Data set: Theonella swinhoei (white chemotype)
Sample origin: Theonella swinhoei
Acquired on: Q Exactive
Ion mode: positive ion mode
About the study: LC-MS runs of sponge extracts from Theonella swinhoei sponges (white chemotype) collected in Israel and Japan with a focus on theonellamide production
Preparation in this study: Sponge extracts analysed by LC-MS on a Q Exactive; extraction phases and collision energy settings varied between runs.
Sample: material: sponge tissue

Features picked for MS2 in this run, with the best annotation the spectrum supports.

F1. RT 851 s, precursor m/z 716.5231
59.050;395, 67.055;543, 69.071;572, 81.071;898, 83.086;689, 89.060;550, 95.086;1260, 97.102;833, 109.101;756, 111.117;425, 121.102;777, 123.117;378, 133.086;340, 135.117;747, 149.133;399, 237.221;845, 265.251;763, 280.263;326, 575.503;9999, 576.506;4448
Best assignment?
phosphatidylethanolamine; PE 34:2; C39H74NO8P; [M+H]+.
Assigned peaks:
  67.055 C5H7+
  69.071 C5H9+
  81.071 C6H9+
  83.086 C6H11+
  95.086 C7H11+
  97.102 C7H13+
  109.101 C8H13+
  111.117 C8H15+
  121.102 C9H13+
  135.117 C10H15+
  237.221 C16H29O+

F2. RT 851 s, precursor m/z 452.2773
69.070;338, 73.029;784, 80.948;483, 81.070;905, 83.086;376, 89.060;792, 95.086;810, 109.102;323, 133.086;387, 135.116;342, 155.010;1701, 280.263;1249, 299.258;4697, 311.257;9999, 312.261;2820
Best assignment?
LPE 16:1, C21H42NO7P, [M+H]+; lysophosphatidylethanolamine by its class-specific fragments.
Assigned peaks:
  73.029 C3H5O2+
  81.070 C6H9+
  89.060 C4H9O2+
  95.086 C7H11+
  155.010 C3H8O5P+

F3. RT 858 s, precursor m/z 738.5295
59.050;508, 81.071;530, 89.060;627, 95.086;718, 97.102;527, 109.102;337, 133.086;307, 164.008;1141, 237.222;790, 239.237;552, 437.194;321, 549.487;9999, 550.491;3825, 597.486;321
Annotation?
Level 3: PG 32:1 | C38H73O10P | [M+NH4]+.
Assigned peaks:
  59.050 C3H7O+
  81.071 C6H9+
  95.086 C7H11+
  97.102 C7H13+
  237.222 C16H29O+
  239.237 C16H31O+
  549.487 C35H65O4+

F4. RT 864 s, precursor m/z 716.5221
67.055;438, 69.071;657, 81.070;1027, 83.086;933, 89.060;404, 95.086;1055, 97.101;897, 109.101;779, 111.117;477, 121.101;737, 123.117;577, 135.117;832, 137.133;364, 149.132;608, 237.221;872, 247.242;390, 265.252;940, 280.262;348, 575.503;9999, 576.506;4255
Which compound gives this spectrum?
[M+H]+ of PE 34:2, C39H74NO8P (rule-based lipid annotation). Only the total of carbons and double bonds is known.
Assigned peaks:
  67.055 C5H7+
  69.071 C5H9+
  81.070 C6H9+
  83.086 C6H11+
  95.086 C7H11+
  97.101 C7H13+
  109.101 C8H13+
  111.117 C8H15+
  121.101 C9H13+
  123.117 C9H15+
  135.117 C10H15+
  149.132 C11H17+
  575.503 C37H67O4+

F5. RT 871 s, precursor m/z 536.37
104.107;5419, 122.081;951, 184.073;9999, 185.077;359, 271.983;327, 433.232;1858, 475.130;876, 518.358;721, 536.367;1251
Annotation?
lysophosphatidylcholine; LPC 19:1; C27H54NO7P; [M+H]+. Double-bond position and branching are not determined.
Assigned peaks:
  104.107 C5H14NO+
  122.081 C4H12NO3+
  184.073 C5H15NO4P+
  536.367 precursor

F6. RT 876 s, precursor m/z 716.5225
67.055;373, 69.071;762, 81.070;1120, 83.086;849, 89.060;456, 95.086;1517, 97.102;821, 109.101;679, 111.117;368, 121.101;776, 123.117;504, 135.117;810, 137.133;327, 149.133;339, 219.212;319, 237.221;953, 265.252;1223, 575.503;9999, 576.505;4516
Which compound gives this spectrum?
[M+H]+ of PE 34:2, C39H74NO8P (rule-based lipid annotation). Only the total of carbons and double bonds is known.
Assigned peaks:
  69.071 C5H9+
  81.070 C6H9+
  83.086 C6H11+
  95.086 C7H11+
  97.102 C7H13+
  109.101 C8H13+
  121.101 C9H13+
  123.117 C9H15+
  135.117 C10H15+
  237.221 C16H29O+

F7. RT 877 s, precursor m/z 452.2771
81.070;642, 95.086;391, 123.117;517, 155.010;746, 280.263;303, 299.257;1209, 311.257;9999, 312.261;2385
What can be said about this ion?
[M+H]+ of LPE 16:1, C21H42NO7P (rule-based lipid annotation).
Assigned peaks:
  81.070 C6H9+
  123.117 C9H15+
  155.010 C3H8O5P+

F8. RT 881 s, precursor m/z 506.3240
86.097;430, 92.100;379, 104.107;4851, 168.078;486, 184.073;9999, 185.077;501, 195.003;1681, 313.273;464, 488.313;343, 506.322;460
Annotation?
lysophosphatidylcholine; LPC 17:2; C25H48NO7P; [M+H]+.
Assigned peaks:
  86.097 C5H12N+
  104.107 C5H14NO+
  168.078 C5H15NO3P+
  184.073 C5H15NO4P+
  506.322 precursor
